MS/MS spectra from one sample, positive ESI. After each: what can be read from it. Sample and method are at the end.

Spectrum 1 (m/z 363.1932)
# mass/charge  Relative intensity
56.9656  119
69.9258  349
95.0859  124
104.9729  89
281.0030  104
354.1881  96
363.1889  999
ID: Unknown. CE 27.5.

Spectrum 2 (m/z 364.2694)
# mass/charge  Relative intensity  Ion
55.0552  38  C4H7+
57.0707  30  C4H9+
60.0453  191  C2H6NO+
67.0551  43  C5H7+
68.0504  32  C4H6N+
80.0501  45  C5H6N+
81.0706  49  C6H9+
95.0861  47  C7H11+
132.0657  139  C5H10NO3+
250.2170  40  C16H28NO+
262.2171  63  C17H28NO+
268.2274  45  C16H30NO2+
280.2272  37  C17H30NO2+
292.2272  58  C18H30NO2+
310.2373  52
328.2482  69
346.2587  169
364.2694  999  C18H38NO6+ precursor
ID: Ion C18H38NO6+, likely [M+H]+ of C18H37NO6; structure open. Class: Pyrrolidines. CE 27.5.
Chance of each structure for C18H37NO6 [M+H]+: 11% OCCCC(O)CCCCCCCCC(O)C1NC(CO)C(O)C1O; 4% OCCCCC(O)CCCCCCCC(O)C1NC(CO)C(O)C1O (in silico); 85% none of these

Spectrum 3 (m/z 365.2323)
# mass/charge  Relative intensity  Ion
57.0344  460  C3H5O+
67.0551  418  C5H7+
79.0549  184  C6H7+
81.0707  163  C6H9+
85.0655  325  C5H9O+
91.0548  181  C7H7+
93.0705  168  C7H9+
95.0498  535  C6H7O+
105.0702  138  C8H9+
107.0859  114  C8H11+
109.0652  460  C7H9O+
113.0601  999  C6H9O2+
131.0858  126  C10H11+
135.0806  333  C9H11O+
217.1591  153  C15H21O+
273.1853  258  C18H25O2+
291.1956  400  C18H27O3+
365.2333  166  C21H33O5+ precursor
ID: Composition C21H33O5+; not identified further. CE 27.5.

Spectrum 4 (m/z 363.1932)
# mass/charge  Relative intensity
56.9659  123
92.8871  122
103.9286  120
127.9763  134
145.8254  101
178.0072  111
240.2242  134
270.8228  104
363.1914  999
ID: Unknown. CE 27.5.

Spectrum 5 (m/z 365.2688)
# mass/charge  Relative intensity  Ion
57.0708  90  C4H9+
81.0706  33  C6H9+
85.0654  57  C5H9O+
93.0704  38  C7H9+
95.0498  33  C6H7O+
95.0861  37  C7H11+
105.0704  33  C8H9+
107.0861  31  C8H11+
109.0652  32  C7H9O+
119.0859  41  C9H11+
123.0807  35  C8H11O+
151.0756  35  C9H11O2+
152.0835  52  C9H12O2+•
165.0912  73  C10H13O2+
194.1303  36  C12H18O2+•
263.2019  47  C17H27O2+
347.2596  189  C22H35O3+
365.2699  999  C22H37O4+ precursor
ID: Ion C22H37O4+, likely [M+H]+ of C22H36O4; structure open. CE 27.5.

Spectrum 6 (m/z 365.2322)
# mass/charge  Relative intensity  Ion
55.0551  278  C4H7+
57.0344  118  C3H5O+
67.0551  297  C5H7+
69.0707  346  C5H9+
79.0550  214  C6H7+
81.0706  209  C6H9+
93.0704  183  C7H9+
95.0861  148  C7H11+
97.0290  150  C5H5O2+
97.1017  144  C7H13+
107.0860  136  C8H11+
119.0859  117  C9H11+
125.0963  143  C8H13O+
223.1330  276  C13H19O3+
273.1852  168  C18H25O2+
284.1274  138
291.1955  999  C18H27O3+
365.2320  612  C21H33O5+ precursor
ID: Composition C21H33O5+; not identified further. CE 27.5.

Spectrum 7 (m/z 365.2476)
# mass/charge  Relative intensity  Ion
57.0708  528  C4H9+
67.0551  448  C5H7+
81.0706  589  C6H9+
85.0653  468  C5H9O+
91.0549  534  C7H7+
93.0704  741  C7H9+
95.0497  686  C6H7O+
95.0861  643  C7H11+
105.0704  878  C8H9+
107.0859  655  C8H11+
119.0859  933  C9H11+
143.0856  632  C11H11+
145.1013  592  C11H13+
157.1013  999  C12H13+
159.1169  540  C12H15+
185.1327  838  C14H17+
195.1173  457  C15H15+
347.2572  850
ID: Composition C25H33O2+; not identified further. CE 27.5.

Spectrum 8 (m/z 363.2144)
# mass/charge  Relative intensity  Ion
56.9657  5
69.9200  17
69.9241  7
137.0577  14  C6H10NaO2+
235.1306  41  C12H20NaO3+
249.1460  10  C13H22NaO3+
363.2143  999  C19H32NaO5+ precursor
ID: Ion C19H32NaO5+, likely [M+Na]+ of C19H32O5; structure open. CE 27.5.

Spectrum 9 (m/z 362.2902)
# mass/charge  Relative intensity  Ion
55.0551  304  C4H7+
67.0551  999  C5H7+
70.0659  306
81.0706  491  C6H9+
83.0864  234  C6H11+
93.0705  310  C7H9+
95.0861  252  C7H11+
109.1016  713  C8H13+
125.0964  246  C8H13O+
155.1067  477  C9H15O2+
173.1175  812  C9H17O3+
187.1330  930  C10H19O3+
195.1379  260  C12H19O2+
203.1283  368  C10H19O4+
256.2637  348  C16H34NO+
277.2160  500
300.2903  644  C18H38NO2+
309.2422  254
ID: Composition C19H40NO5+; not identified further. Class: Fatty Acyls. CE 27.5.

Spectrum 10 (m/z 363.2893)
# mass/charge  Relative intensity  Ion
55.0552  55  C4H7+
67.0551  59  C5H7+
69.0707  98  C5H9+
81.0706  88  C6H9+
83.0863  42  C6H11+
93.0705  55  C7H9+
95.0861  93  C7H11+
105.0704  46  C8H9+
107.0860  59  C8H11+
109.0653  77  C7H9O+
109.1014  47  C8H13+
119.0861  46  C9H11+
121.1015  54  C9H13+
123.0807  451  C8H11O+
135.0808  40  C9H11O+
179.1433  134  C12H19O+
307.2271  64  C19H31O3+
363.2894  999  C23H39O3+ precursor
ID: Ion C23H39O3+, likely [M+H]+ of C23H38O3; structure open. CE 27.5.
Chance of each structure for C23H38O3 [M+H]+: 29% methyl 11-(3,4-dimethyl-5-pentylfuran-2-yl)undec-10-enoate, CCCCCc1oc(C=CCCCCCCCCC(=O)OC)c(C)c1C; 71% none of these

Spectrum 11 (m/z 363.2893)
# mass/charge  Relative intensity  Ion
55.0552  41  C4H7+
67.0550  37  C5H7+
69.0707  76  C5H9+
79.0550  35  C6H7+
81.0706  85  C6H9+
83.0861  35  C6H11+
93.0705  43  C7H9+
95.0861  84  C7H11+
107.0860  50  C8H11+
109.0652  81  C7H9O+
109.1013  41  C8H13+
119.0859  40  C9H11+
123.0807  482  C8H11O+
135.0805  37  C9H11O+
179.1432  178  C12H19O+
307.2270  73
331.2633  44
363.2893  999  C23H39O3+ precursor
ID: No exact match. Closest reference: FA 20:3 ([M+H]+ 307.2632), shifted by +56.0262 (+C3H4O). (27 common, 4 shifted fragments) Formula C23H38O3, [M+H]+. The scaffold is a hypothesis. CE 27.5.

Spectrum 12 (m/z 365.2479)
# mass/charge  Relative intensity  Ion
67.0551  172  C5H7+
91.0549  203  C7H7+
93.0704  220  C7H9+
95.0498  267  C6H7O+
95.0862  223  C7H11+
105.0704  294  C8H9+
107.0861  167  C8H11+
119.0860  392  C9H11+
143.0857  274  C11H11+
145.1013  250  C11H13+
157.1014  376  C12H13+
159.1169  201  C12H15+
171.1170  201  C13H15+
183.1170  160  C14H15+
185.1326  415  C14H17+
197.1329  165  C15H17+
347.2368  331
365.2479  999  C25H33O2+ precursor
ID: Composition C25H33O2+; not identified further. CE 27.5.

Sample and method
Source given for the study: Broussonetia papyrifera
Acquired on: Q Exactive
Dataset: Reference metabolome of Broussonetia papyrifera, several tissues, redundant spectra removed
